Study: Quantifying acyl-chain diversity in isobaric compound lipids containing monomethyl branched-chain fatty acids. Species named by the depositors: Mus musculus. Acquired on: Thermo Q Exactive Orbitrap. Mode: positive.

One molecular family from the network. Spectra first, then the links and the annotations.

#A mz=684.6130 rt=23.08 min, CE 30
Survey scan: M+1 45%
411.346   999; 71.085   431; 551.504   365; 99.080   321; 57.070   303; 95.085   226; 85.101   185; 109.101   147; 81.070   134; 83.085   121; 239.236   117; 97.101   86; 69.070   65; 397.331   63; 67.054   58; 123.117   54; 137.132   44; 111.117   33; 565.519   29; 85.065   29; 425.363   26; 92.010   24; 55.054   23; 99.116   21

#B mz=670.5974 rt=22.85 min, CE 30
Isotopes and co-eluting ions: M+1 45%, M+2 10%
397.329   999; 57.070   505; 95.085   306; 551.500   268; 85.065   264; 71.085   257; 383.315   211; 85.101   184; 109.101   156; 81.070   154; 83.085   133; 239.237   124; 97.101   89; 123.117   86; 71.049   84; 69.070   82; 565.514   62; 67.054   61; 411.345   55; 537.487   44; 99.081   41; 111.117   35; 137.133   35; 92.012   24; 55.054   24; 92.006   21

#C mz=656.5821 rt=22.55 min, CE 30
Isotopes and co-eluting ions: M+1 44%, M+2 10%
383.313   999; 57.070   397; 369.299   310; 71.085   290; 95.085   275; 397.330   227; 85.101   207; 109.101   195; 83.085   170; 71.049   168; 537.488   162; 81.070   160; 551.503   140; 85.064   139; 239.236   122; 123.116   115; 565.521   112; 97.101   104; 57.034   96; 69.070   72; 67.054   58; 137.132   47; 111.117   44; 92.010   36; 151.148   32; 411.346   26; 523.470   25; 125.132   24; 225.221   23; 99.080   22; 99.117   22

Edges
B - C: 14.015 (+CH2)
A - B: 14.016 (+CH2)

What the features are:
B: Main product ions: 397.329 C24H45O4+, 57.070 C4H9+. Lipid: TG 37:0 (C40H76O6, [M+NH4]+).
C: triacylglycerol; TG 36:0; C39H74O6; [M+NH4]+. Sum composition; the individual chains are not resolved.
A: Level 3: TG 38:0 | C41H78O6 | [M+NH4]+. Only the total of carbons and double bonds is known.
